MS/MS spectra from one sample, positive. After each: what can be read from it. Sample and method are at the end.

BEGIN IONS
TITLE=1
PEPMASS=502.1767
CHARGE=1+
137.0598 7 C8H9O2+
165.1276 26 C11H17O+
172.9557 100 C7H3Cl2O+
175.1120 8 C12H15O+
193.1225 12 C12H17O2+
221.1176 26 C13H17O3+
235.1695 12 C15H23O2+
249.1852 33 C16H25O2+
267.1958 18 C16H27O3+
277.1802 35 C17H25O3+
END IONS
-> Ion C24H34Cl2NO6+, likely [M+NH4]+ of C24H30Cl2O6; structure open. Confidence 0.94. Retention time: 635 s.

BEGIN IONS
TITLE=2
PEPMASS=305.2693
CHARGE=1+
83.0858 23 C6H11+
85.1014 100 C6H13+
89.0599 75
91.0544 40 C7H7+
95.0857 21 C7H11+
97.1014 21 C7H13+
107.0704 60 C4H11O3+
117.0911 62 C6H13O2+
171.1746 29 C11H23O+
287.2368 23
END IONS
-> Ion C17H37O4+, likely [M+H]+ of C17H36O4; structure open. Confidence 0.95. Retention time: 639 s.

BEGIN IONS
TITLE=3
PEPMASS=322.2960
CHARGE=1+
85.1014 100 C6H13+
89.0599 69
107.0704 68 C4H11O3+
117.0911 22 C6H13O2+
151.0968 27 C6H15O4+
165.1124 36 C7H17O4+
171.1746 23 C11H23O+
229.2166 20 C14H29O2+
299.0620 50
305.2700 20
END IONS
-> Ion C17H40NO4+, likely [M+NH4]+ of C17H36O4; structure open. Confidence 0.92. Retention time: 639 s.

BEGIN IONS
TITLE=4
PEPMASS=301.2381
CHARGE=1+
81.0702 4 C6H9+
83.0858 10 C6H11+
97.1013 36 C7H13+
107.0857 10 C8H11+
125.0962 53 C8H13O+
135.0805 4 C9H11O+
143.1068 4 C8H15O2+
153.0912 5 C9H13O2+
171.1018 14 C9H15O3+
189.1123 100 C9H17O4+
END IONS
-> Ion C17H33O4+, likely [M+H]+ of C17H32O4; structure open. Confidence 0.98. Retention time: 640 s.
Structure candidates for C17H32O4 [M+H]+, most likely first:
- 0.09 Dibutyl nonanedioate, CCCCOC(=O)CCCCCCCC(=O)OCCCC
- 0.04 bis(2-methylpropyl) nonanedioate, CC(C)COC(=O)CCCCCCCC(=O)OCC(C)C
- 0.87 not listed

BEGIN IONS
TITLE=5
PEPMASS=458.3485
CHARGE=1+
85.1014 27 C6H13+
89.0599 100
121.0649 80 C8H9O+
133.0861 71
165.0913 56 C10H13O2+
209.1173 23 C12H17O3+
247.2060 21 C17H27O+
291.2321 24
315.1806 92 C16H27O6+
441.3215 25 C25H45O6+
END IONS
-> The ion is C25H48NO6+. Confidence 1.00. Retention time: 645 s.

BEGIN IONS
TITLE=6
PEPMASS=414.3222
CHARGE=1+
85.0286 31 C4H5O2+
85.1014 24 C6H13+
89.0598 64
93.0700 15 C7H9+
95.0856 15 C7H11+
121.0649 66 C8H9O+
133.0860 26
165.0912 45 C10H13O2+
229.1800 24 C13H25O3+
271.1542 100 C14H23O5+
END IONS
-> The ion is C23H44NO5+. Confidence 1.00. Retention time: 645 s.

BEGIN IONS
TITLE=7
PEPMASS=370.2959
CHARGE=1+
85.1014 24 C6H13+
89.0599 39
93.0701 15 C7H9+
95.0856 11 C7H11+
109.1014 9 C8H13+
121.0649 77 C8H9O+
133.0861 22
139.0756 9 C8H11O2+
165.0912 57 C10H13O2+
227.1280 100 C12H19O4+
END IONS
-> Ion C21H40NO4+, likely [M+NH4]+ of C21H36O4; structure open. Confidence 0.95. Retention time: 646 s.
Structure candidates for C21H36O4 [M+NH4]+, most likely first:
- 0.29 CCCCCCC(C)(C)c1ccc(OCCOCCOCCO)cc1
- 0.71 not listed

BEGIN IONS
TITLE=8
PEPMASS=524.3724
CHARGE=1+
86.0966 19 C5H12N+
104.1071 81 C5H14NO+
124.9999 7 C2H6O4P+
184.0735 100 C5H15NO4P+
506.3609 10 C26H53NO6P+
524.3724 24 precursor
END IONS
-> LPC 18:0, C26H54NO7P, [M+H]+; lysophosphatidylcholine by its class-specific fragments. Retention time: 650 s.

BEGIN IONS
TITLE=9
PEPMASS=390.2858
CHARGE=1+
99.0442 45 C5H7O2+
109.1014 45 C8H13+
111.0442 100 C6H7O2+
115.0755 56 C6H11O2+
129.0547 48 C6H9O3+
143.0703 52 C7H11O3+
161.0811 68 C7H13O4+
187.1330 64 C10H19O3+
201.1486 43 C11H21O3+
255.1959 61 C15H27O3+
END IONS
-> The ion is C20H40NO6+. Confidence 0.98. Retention time: 650 s.

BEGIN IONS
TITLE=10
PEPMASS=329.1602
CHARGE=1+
79.0545 30 C6H7+
81.0702 36 C6H9+
95.0856 30 C7H11+
97.0650 36 C6H9O+
101.0599 100 C5H9O2+
109.1012 27 C8H13+
129.0184 42 C5H5O4+
129.0549 50 C6H9O3+
171.1018 41 C9H15O3+
297.1853 30
END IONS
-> The ion is C16H25O7+. Confidence 0.97. Retention time: 651 s.

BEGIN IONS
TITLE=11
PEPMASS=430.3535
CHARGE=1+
89.0598 24
93.0700 31 C7H9+
95.0856 24 C7H11+
119.0856 21 C9H11+
145.1013 49 C11H13+
159.1170 36 C12H15+
161.1326 73 C12H17+
201.1639 100 C15H21+
219.1746 18 C15H23O+
229.1801 31 C13H25O3+
END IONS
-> Formula only (level 4): C24H44O5, [M+NH4]+. Retention time: 653 s.

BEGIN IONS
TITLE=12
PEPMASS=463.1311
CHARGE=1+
91.0576 16 C4H11S+
167.0556 18
223.0639 59
225.0432 53
281.0509 12
283.0306 7
285.0097 14
297.0823 8 C20H10FN2+
299.0620 100 C16H9F2N2O2+
355.0703 19 C19H13F2N2OS+
END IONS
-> Level 2: C23H25F3N2O5S | [M+H-2H2O]+ | CC1CN(c2ccc(OC(F)(F)F)cc2)CC(C)N1S(=O)(=O)c1cccc2c1CC(C(=O)O)C2 A positional isomer or stereoisomer could give the same spectrum. Retention time: 656 s.

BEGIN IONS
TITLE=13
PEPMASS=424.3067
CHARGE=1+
89.0599 17
111.1169 10 C8H15+
129.1275 8 C8H17O+
133.0860 6
143.0856 7 C11H11+
149.0235 100 C8H5O3+
167.0341 17 C8H7O4+
185.1326 17 C14H17+
219.1745 6 C15H23O+
245.1538 7
END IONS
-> Ion C24H42NO5+, likely [M+NH4]+ of C24H38O5; structure open. Confidence 0.93. Retention time: 659 s.

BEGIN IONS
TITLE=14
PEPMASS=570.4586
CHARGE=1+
85.1014 7 C6H13+
87.0442 6 C4H7O2+
89.0599 100 C4H9O2+
133.0861 70 C6H13O3+
177.1125 23 C8H17O4+
223.0643 6
225.0431 5
299.0622 7
327.2013 4 C14H31O8+
371.2281 27 C16H35O9+
END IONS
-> Ion C29H64NO9+, likely [M+NH4]+ of C29H60O9; structure open. Confidence 0.95. Retention time: 662 s.
Structure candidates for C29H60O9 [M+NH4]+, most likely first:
- 0.30 CCCCCCCCCCCCCOCCOCCOCCOCCOCCOCCOCCOCCO
- 0.07 CC(C)CCCCCCCCCCOCCOCCOCCOCCOCCOCCOCCOCCO
- 0.63 not listed

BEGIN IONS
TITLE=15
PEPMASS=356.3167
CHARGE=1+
83.0858 19 C6H11+
95.0857 36 C7H11+
97.1014 22 C7H13+
109.1013 41 C8H13+
127.1119 50 C8H15O+
175.1483 49 C13H19+
177.1639 17 C13H21+
193.1589 36 C13H21O+
212.2011 100 C13H26NO+
228.1962 88 C13H26NO2+
END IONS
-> The ion is C21H42NO3+. Confidence 0.94. Retention time: 663 s.

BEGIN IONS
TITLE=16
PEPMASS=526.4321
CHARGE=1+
85.1014 9 C6H13+
87.0442 4 C4H7O2+
89.0599 100
133.0860 72
177.1123 20
283.1749 4 C12H27O7+
327.2017 39 C14H31O8+
END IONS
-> Ion C27H60NO8+, likely [M+NH4]+ of C27H56O8; structure open. Confidence 0.97. Retention time: 663 s.
Structure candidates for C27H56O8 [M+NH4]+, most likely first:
- 0.19 CCCCCCCCCCCCCOCCOCCOCCOCCOCCOCCOCCO
- 0.10 CCCCCCCCCCCC(C)OCCOCCOCCOCCOCCOCCOCCO (in silico)
- 0.71 not listed

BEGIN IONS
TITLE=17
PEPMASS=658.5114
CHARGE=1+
85.1014 16 C6H13+
87.0442 8 C4H7O2+
89.0599 100 C4H9O2+
117.0911 11 C6H13O2+
133.0861 59 C6H13O3+
177.1127 20 C8H17O4+
271.2632 8 C17H35O2+
315.2899 4 C19H39O3+
561.3969 20
641.4857 6
END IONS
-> Level 3: related to the [M+NH4]+ ion of Polidocanol, CCCCCCCCCCCCOCCOCCOCCOCCOCCOCCOCCOCCOCCO, with +C3H6O (+58.0419 Da). So [M+NH4]+ of C33H68O11. The formula is firmer than the structure. Retention time: 665 s.

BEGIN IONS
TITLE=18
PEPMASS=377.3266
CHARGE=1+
85.1014 16 C6H13+
89.0598 100
107.0704 6 C4H11O3+
133.0860 35
151.0967 5 C6H15O4+
177.1123 6
195.1228 20 C8H19O5+
377.3265 6 precursor
END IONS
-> The ion is C21H45O5+. Likely class: Organooxygen compounds. Confidence 1.00. Retention time: 669 s.

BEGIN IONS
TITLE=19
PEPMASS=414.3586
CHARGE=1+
75.0444 17 C3H7O2+
81.0702 13 C6H9+
95.0856 24 C7H11+
99.0442 22 C5H7O2+
109.1013 22 C8H13+
175.1483 30 C13H19+
193.1588 23 C13H21O+
210.1855 100 C13H24NO+
211.1696 12 C13H23O2+
228.1961 54 C13H26NO2+
END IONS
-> Tentative composition C24H48NO4+. Confidence 0.85. Retention time: 674 s.

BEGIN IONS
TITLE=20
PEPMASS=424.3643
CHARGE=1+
85.1014 28 C6H13+
86.0603 8
87.0442 16 C4H7O2+
89.0599 30
103.0755 100 C5H11O2+
117.0910 5 C6H13O2+
121.0860 12
147.1018 12 C7H15O3+
301.2733 5
360.3114 10 C20H42NO4+
END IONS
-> Ion C22H50NO6+, likely [M+NH4]+ of C22H46O6; structure open. Confidence 0.98. Retention time: 679 s.

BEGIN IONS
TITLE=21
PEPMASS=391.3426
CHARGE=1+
83.0858 7 C6H11+
85.1014 100 C6H13+
89.0598 7
99.1169 6 C7H15+
117.0910 18 C6H13O2+
199.2059 6 C13H27O+
257.2485 5 C16H33O2+
311.2554 15
END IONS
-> Ion C22H47O5+, likely [M+H]+ of C22H46O5; structure open. Likely class: Organooxygen compounds. Confidence 0.94. Retention time: 680 s.
Structure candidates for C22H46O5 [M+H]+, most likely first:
- 0.30 CCCCCCCCCCOCC(C)OCC(C)OCC(C)OCC(C)O
- 0.18 2-[2-[2-(2-tetradecoxyethoxy)ethoxy]ethoxy]ethanol, CCCCCCCCCCCCCCOCCOCCOCCOCCO
- 0.07 2-[2-[2-(2-decoxypropoxy)propoxy]propoxy]propan-1-ol, CCCCCCCCCCOC(C)COC(C)COC(C)COC(C)CO
- 0.05 1-[2-[2-[2-(2-butoxyethoxy)ethoxy]ethoxy]ethoxy]decane, CCCCCCCCCCOCCOCCOCCOCCOCCCC
- 0.40 not listed

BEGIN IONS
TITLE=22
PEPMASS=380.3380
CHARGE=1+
77.0601 12 C3H9O2+
85.1014 31 C6H13+
86.0603 22
87.0442 70 C4H7O2+
89.0599 87
103.0755 89 C5H11O2+
147.1016 100 C7H15O3+
163.0966 42 C7H15O4+
257.2477 15
316.2851 25 C18H38NO3+
END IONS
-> The ion is C20H46NO5+. Confidence 0.98. Retention time: 681 s.

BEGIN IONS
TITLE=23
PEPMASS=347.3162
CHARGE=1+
85.1014 18 C6H13+
89.0599 100
107.0704 6 C4H11O3+
133.0861 18
151.0967 31 C6H15O4+
END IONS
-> The ion is C20H43O4+. Confidence 1.00. Retention time: 684 s.

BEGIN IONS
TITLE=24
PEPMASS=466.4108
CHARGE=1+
85.1014 100 C6H13+
89.0599 81
99.1169 11 C7H15+
117.0913 33 C6H13O2+
133.0861 45
141.1642 10 C10H21+
199.2068 14
239.1493 46 C10H23O6+
257.2481 22
449.3847 12 C25H53O6+
END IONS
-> Ion C25H56NO6+, likely [M+NH4]+ of C25H52O6; structure open. Confidence 0.91. Retention time: 693 s.
Structure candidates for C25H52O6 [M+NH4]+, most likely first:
- 0.53 CCCCCCCCCCCCCCCOCCOCCOCCOCCOCCO
- 0.47 not listed

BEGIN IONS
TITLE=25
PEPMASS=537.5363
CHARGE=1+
281.2954 27 C18H37N2+
282.2794 100 C18H36NO+
299.3061 21 C18H39N2O+
537.5358 7 precursor
END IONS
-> Ion C34H69N2O2+, likely [M+H]+ of C34H68N2O2; structure open. Confidence 0.98. Retention time: 695 s.
Structure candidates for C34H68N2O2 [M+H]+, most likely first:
- 0.54 N-[2-(hexadecanoylamino)ethyl]hexadecanamide, CCCCCCCCCCCCCCCC(=O)NCCNC(=O)CCCCCCCCCCCCCCC
- 0.04 2-hexyl-N-[2-(2-hexyldecanoylamino)ethyl]decanamide, CCCCCCCCC(CCCCCC)C(=O)NCCNC(=O)C(CCCCCC)CCCCCCCC
- 0.42 not listed

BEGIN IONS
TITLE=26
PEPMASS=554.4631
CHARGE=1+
83.0856 7 C6H11+
85.1014 20 C6H13+
89.0598 100
97.1013 7 C7H13+
117.0911 6 C6H13O2+
133.0860 55
177.1124 21
311.2586 10
327.2012 9 C14H31O8+
537.4368 15 C29H61O8+
END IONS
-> Ion C29H64NO8+, likely [M+NH4]+ of C29H60O8; structure open. Confidence 0.97. Retention time: 696 s.
Structure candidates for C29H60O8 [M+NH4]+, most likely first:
- 0.48 CCCCCCCCCCCCCCCOCCOCCOCCOCCOCCOCCOCCO
- 0.52 not listed

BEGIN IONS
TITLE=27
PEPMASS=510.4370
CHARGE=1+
83.0857 5 C6H11+
85.1013 16 C6H13+
89.0598 100
97.1013 7 C7H13+
133.0860 50
177.1122 15
283.1753 15 C12H27O7+
299.2953 5
311.2578 5
493.4100 16 C27H57O7+
END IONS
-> Ion C27H60NO7+, likely [M+NH4]+ of C27H56O7; structure open. Likely class: Organooxygen compounds. Confidence 0.98. Retention time: 697 s.
Structure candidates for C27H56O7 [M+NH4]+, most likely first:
- 0.50 CCCCCCCCCCCCCCCOCCOCCOCCOCCOCCOCCO
- 0.50 not listed

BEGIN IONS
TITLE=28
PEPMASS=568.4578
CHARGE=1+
165.1274 79 C11H17O+
193.1224 51 C12H17O2+
211.1328 33 C12H19O3+
221.1173 47 C13H17O3+
249.1850 58 C16H25O2+
267.1956 100 C16H27O3+
277.1797 39 C17H25O3+
295.1902 40 C17H27O4+
443.3343 39
488.3639 61
END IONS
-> Ion C33H62NO6+, likely [M+NH4]+ of C33H58O6; structure open. Confidence 0.98. Retention time: 742 s.

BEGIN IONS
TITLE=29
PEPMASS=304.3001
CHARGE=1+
80.0498 2 C5H6N+
91.0543 42 C7H7+
212.2374 26 C14H30N+
304.2999 100 precursor
END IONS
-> Ion C21H38N+, likely [M]+ of C21H38N; structure open. Confidence 0.85. Retention time: 742 s.
Structure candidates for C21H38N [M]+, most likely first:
- 0.30 Benzododecinium, CCCCCCCCCCCC[N+](C)(C)Cc1ccccc1
- 0.05 benzyl-dodecan-2-yl-dimethylazanium, CCCCCCCCCCC(C)[N+](C)(C)Cc1ccccc1
- 0.65 not listed

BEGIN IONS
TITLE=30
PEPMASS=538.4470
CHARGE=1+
81.0701 4 C6H9+
83.0857 13 C6H11+
95.0857 5 C7H11+
97.1013 10 C7H13+
210.1850 9 C13H24NO+
228.1956 4 C13H26NO2+
311.2582 100 C19H35O3+
413.3230 5
458.3534 9
END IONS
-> Tentative composition C32H60NO5+. Confidence 0.77. Retention time: 749 s.

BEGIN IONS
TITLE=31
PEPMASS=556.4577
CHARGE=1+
76.0396 100 C2H6NO2+
83.0858 16 C6H11+
95.0858 16 C7H11+
109.1013 21 C8H13+
121.1012 16
135.1170 19 C10H15+
149.1329 17 C11H17+
298.2379 94 C17H32NO3+
313.2742 52 C19H37O3+
316.2484 17 C17H34NO4+
END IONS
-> The ion is C32H62NO6+. Likely class: Carboxylic acids and derivatives. Confidence 1.00. Retention time: 755 s.

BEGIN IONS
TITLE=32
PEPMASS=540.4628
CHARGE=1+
81.0701 7 C6H9+
83.0857 8 C6H11+
85.1013 8 C6H13+
89.0598 8
95.0855 12 C7H11+
97.1013 5 C7H13+
109.1013 6 C8H13+
256.2635 5 C16H34NO+
311.2939 8 C20H39O2+
313.2738 100 C19H37O3+
END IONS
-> Tentative composition C32H62NO5+. Confidence 0.65. Retention time: 766 s.

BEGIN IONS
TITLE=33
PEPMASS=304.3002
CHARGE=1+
91.0543 38 C7H7+
212.2374 22 C14H30N+
304.3000 100 precursor
END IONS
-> Benzododecinium, CCCCCCCCCCCC[N+](C)(C)Cc1ccccc1 or a close isomer (C21H38N, [M]+). Confidence 0.95. Retention time: 784 s.
Structure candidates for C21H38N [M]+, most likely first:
- 0.48 Benzododecinium, CCCCCCCCCCCC[N+](C)(C)Cc1ccccc1
- 0.52 not listed

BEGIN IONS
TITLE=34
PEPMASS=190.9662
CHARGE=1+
129.0101 10
139.0058 16
145.1011 4
146.9764 26 C6H5Cl2+
167.9769 5
172.9556 100 C7H3Cl2O+
190.9661 83 precursor
END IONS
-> Ion C7H5Cl2O2+, likely [M+H]+ of C7H4Cl2O2; structure open. Confidence 0.99. Retention time: 841 s.
Structure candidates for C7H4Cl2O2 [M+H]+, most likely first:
- 0.38 2,4-Dichlorobenzoic acid, O=C(O)c1ccc(Cl)cc1Cl
- 0.10 2,6-dichlorobenzoic acid, O=C(O)c1c(Cl)cccc1Cl
- 0.09 2,5-dichlorobenzoic acid, O=C(O)c1cc(Cl)ccc1Cl
- 0.05 3,4-dichlorobenzoic acid, O=C(O)c1ccc(Cl)c(Cl)c1
- 0.05 2,3-dichlorobenzoic acid, O=C(O)c1cccc(Cl)c1Cl
- 0.33 not listed

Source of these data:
Source given for the study: environmental samples
Acquired on: Q Exactive
Preparation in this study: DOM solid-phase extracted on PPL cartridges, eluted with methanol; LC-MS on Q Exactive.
Extract: PPL solid-phase extraction, methanol
Material: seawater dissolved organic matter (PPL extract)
Setting: water depth 2 m
Title: DOM - Patagonia Fjord
Accession: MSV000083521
